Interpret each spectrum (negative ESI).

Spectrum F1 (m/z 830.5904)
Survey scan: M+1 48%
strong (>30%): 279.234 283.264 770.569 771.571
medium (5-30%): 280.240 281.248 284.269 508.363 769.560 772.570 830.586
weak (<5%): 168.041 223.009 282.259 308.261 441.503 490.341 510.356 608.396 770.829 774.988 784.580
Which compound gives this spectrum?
Level 3: PC 18:0_18:2 | C44H84NO8P | [M+HCOO]-. Observed at 280 s. Energy setting: 20.
Annotated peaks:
  830.586 precursor
  770.569 C43H81NO8P- (C2H4O2 lost)
  508.363 C29H50NO6-
  283.264 C18H35O2-
  281.248 C18H33O2-
  279.234 C18H31O2-

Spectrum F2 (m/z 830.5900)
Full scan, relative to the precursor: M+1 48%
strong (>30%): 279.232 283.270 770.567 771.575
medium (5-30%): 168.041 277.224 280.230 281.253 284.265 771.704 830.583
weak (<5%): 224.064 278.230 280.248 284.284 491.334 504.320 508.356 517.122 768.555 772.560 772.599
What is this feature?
Ion C45H85NO10P-, likely [M+HCOO]- of C44H84NO8P; structure open. Likely class: Glycerophospholipids. Observed at 280 s. Energy setting: 20.
Annotated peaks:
  771.575 C43H82NO8P-•
  770.567 C43H81NO8P- (C2H4O2 lost)
  280.230 C17H30NO2-
  279.232 C18H31O2-

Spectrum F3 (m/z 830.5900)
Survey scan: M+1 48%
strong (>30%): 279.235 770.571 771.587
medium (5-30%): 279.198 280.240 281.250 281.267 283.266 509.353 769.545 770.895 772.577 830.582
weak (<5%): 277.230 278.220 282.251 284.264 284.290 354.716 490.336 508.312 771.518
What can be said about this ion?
Ion C45H85NO10P-, likely [M+HCOO]- of C44H84NO8P; structure open. Likely class: Glycerophospholipids. Observed at 281 s. Energy setting: 20.
Annotated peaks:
  770.571 C43H81NO8P- (C2H4O2 lost)
  769.545 C43H78O9P- (C2H7NO lost)
  509.353 C29H49O7-
  283.266 C18H35O2-
  281.250 C18H33O2-
  279.235 C18H31O2-
  279.198 C17H27O3-

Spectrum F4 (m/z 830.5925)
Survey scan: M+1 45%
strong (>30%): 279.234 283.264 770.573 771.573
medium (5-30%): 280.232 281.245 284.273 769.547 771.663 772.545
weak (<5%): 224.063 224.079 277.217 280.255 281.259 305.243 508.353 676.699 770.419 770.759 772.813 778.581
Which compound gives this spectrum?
phosphatidylcholine; PC 18:0_18:2; C44H84NO8P; [M+HCOO]-. Observed at 281 s. Energy setting: 20.
Annotated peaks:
  770.573 C43H81NO8P- (C2H4O2 lost)
  283.264 C18H35O2-
  279.234 C18H31O2-
  224.079 C7H14NO7-

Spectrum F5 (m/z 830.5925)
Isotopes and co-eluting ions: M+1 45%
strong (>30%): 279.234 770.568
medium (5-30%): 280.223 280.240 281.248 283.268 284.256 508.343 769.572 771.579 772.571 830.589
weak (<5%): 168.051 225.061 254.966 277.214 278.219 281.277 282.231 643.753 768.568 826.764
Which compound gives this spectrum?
Ion C45H85NO10P-, likely [M+HCOO]- of C44H84NO8P; structure open. Likely class: Glycerophospholipids. Observed at 281 s. Energy setting: 20.
Annotated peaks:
  830.589 precursor
  771.579 C43H82NO8P-•
  770.568 C43H81NO8P- (C2H4O2 lost)
  508.343 C25H51NO7P-
  281.248 C18H33O2-
  279.234 C18H31O2-

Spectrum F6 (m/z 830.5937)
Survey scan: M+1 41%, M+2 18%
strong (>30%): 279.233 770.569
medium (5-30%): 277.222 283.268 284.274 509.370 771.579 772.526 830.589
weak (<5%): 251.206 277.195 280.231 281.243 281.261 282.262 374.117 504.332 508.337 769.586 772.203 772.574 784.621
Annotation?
Ion C45H85NO10P-, likely [M+HCOO]- of C44H84NO8P; structure open. Likely class: Glycerophospholipids. Observed at 281 s. Energy setting: 20.
Annotated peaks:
  830.589 precursor
  771.579 C43H82NO8P-•
  770.569 C43H81NO8P- (C2H4O2 lost)
  279.233 C18H31O2-

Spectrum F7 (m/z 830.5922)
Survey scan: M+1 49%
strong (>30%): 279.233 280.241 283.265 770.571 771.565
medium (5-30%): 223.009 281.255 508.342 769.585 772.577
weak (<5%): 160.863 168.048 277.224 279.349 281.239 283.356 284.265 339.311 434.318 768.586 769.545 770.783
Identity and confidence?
PC 18:0_18:2, C44H84NO8P, [M+HCOO]-; phosphatidylcholine by its class-specific fragments. Observed at 282 s. Energy setting: 20.
Annotated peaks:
  770.571 C43H81NO8P- (C2H4O2 lost)
  769.545 C43H78O9P- (C2H7NO lost)
  508.342 C25H51NO7P-
  283.265 C18H35O2-
  279.233 C18H31O2-

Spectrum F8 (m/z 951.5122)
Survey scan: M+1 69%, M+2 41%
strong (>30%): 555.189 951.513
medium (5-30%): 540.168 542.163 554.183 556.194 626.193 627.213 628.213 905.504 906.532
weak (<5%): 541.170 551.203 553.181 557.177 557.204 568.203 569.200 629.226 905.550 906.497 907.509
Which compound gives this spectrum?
Unassigned. Observed at 283 s. Energy setting: 20.

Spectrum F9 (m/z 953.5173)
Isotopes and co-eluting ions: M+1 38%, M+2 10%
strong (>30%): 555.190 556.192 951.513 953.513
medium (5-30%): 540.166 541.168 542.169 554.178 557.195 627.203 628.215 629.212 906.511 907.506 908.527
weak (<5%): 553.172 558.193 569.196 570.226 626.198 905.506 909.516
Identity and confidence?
Not annotated. Observed at 285 s. Energy setting: 20.

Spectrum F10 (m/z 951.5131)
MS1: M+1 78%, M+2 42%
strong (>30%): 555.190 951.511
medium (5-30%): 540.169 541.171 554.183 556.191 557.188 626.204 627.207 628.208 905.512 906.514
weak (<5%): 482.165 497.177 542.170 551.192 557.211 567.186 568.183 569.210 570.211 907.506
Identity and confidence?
Unknown. Observed at 285 s. Energy setting: 20.

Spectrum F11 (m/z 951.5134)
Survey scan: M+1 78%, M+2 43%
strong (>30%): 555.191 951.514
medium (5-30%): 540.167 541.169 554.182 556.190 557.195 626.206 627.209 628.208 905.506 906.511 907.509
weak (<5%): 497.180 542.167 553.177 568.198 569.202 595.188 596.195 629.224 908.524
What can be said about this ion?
Not annotated. Observed at 286 s. Energy setting: 20.

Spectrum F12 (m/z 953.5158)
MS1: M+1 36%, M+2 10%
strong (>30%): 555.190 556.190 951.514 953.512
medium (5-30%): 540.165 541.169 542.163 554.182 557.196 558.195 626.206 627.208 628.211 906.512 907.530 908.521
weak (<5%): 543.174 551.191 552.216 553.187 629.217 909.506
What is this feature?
Unknown. Observed at 287 s. Energy setting: 20.

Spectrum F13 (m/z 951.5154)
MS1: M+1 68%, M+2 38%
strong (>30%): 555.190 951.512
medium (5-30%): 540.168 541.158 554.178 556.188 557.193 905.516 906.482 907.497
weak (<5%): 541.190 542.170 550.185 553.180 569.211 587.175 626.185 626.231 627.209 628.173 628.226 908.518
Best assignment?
Not annotated. Observed at 289 s. Energy setting: 20.

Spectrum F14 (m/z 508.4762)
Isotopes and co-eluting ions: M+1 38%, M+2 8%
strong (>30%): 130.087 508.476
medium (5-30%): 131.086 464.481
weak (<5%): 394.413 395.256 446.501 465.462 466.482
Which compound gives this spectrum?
Ion C32H62NO3-, likely [M-H]- of C32H63NO3; structure open. Likely class: Carboxylic acids and derivatives. Observed at 291 s. Energy setting: 20.
Annotated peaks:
  508.476 precursor
  131.086 C10H11-
  130.087 C6H12NO2-
Structure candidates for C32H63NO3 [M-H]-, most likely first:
  2-(hexacosanoylamino)-4-methylpentanoic acid, CCCCCCCCCCCCCCCCCCCCCCCCCC(=O)NC(CC(C)C)C(=O)O (in silico): 16%
  2-(hexacosanoylamino)-3-methylpentanoic acid, CCCCCCCCCCCCCCCCCCCCCCCCCC(=O)NC(C(=O)O)C(C)CC (in silico): 9%
  other: 75%

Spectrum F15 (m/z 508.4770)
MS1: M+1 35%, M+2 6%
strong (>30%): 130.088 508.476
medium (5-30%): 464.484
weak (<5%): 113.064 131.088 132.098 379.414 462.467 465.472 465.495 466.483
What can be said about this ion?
Ion C32H62NO3-, likely [M-H]- of C32H63NO3; structure open. Likely class: Carboxylic acids and derivatives. Observed at 293 s. Energy setting: 20.
Annotated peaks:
  508.476 precursor
  464.484 C31H62NO- (CO2 lost)
  130.088 C6H12NO2-
Structure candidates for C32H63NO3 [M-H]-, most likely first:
  2-(hexacosanoylamino)-4-methylpentanoic acid, CCCCCCCCCCCCCCCCCCCCCCCCCC(=O)NC(CC(C)C)C(=O)O (in silico): 16%
  2-(hexacosanoylamino)-3-methylpentanoic acid, CCCCCCCCCCCCCCCCCCCCCCCCCC(=O)NC(C(=O)O)C(C)CC (in silico): 9%
  other: 75%

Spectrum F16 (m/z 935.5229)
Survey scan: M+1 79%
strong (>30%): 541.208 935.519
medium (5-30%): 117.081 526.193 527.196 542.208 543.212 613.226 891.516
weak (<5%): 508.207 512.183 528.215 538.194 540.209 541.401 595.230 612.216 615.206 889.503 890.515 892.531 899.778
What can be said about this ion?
Unassigned. Observed at 298 s. Energy setting: 20.

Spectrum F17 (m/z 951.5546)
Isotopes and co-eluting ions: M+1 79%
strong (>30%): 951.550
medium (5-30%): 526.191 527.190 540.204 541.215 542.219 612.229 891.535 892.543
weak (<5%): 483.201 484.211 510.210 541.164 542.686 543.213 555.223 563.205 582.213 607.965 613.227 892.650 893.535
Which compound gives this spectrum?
No annotation. Observed at 314 s. Energy setting: 20.

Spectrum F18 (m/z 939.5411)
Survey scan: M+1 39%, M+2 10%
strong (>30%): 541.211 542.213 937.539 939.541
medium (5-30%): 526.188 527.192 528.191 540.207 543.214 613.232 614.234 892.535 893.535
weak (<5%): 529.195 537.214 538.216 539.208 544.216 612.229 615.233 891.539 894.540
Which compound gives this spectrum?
Not annotated. Observed at 319 s. Energy setting: 20.

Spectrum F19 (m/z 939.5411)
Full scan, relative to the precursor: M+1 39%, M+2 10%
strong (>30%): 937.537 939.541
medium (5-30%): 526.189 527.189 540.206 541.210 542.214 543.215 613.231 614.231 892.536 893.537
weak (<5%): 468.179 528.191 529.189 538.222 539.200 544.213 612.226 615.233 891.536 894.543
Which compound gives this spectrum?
Unassigned. Observed at 319 s. Energy setting: 20.

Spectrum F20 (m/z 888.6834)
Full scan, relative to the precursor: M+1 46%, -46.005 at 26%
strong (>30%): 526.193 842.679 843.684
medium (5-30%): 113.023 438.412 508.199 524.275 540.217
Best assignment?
Ion formula C49H94NO12-; adduct and structure open. Likely class: Sphingolipids. Observed at 319 s. Energy setting: 20.
Annotated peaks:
  842.679 C48H92NO10- (CH2O2 lost)
  524.275 C23H42NO12-
  438.412 C31H52N-

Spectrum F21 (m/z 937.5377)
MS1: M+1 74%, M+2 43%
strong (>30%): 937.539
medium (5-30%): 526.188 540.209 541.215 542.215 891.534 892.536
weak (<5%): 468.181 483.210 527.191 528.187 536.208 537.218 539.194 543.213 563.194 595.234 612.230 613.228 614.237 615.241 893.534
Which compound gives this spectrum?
No annotation. Observed at 320 s. Energy setting: 20.

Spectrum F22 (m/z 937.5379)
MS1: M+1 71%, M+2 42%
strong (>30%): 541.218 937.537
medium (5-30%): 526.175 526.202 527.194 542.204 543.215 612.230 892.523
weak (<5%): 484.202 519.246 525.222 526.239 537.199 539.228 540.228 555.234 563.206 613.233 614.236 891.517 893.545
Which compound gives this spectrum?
Not annotated. Observed at 325 s. Energy setting: 20.

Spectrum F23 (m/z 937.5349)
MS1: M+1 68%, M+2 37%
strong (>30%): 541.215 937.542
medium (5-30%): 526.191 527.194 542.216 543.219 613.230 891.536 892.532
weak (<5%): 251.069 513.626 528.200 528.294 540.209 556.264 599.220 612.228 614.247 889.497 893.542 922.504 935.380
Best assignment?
Unknown. Observed at 332 s. Energy setting: 20.

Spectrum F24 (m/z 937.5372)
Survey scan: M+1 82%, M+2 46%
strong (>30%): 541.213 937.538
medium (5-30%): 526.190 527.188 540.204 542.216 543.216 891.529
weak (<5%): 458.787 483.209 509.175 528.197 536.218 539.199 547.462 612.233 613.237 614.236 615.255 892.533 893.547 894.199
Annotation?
Not annotated. Observed at 333 s. Energy setting: 20.

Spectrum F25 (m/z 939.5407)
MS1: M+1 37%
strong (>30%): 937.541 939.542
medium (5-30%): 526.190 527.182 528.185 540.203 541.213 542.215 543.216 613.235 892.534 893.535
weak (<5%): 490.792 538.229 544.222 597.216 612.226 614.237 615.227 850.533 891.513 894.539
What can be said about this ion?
Not annotated. Observed at 334 s. Energy setting: 20.

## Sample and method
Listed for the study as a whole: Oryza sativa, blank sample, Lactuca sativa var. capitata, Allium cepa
MS platform: Waters Xevo G2 Q-Tof
Sample metadata: cultivar: Kyoshizuku; growth med: soil (promix and vermiculite); tissue: leaf, stem
Project: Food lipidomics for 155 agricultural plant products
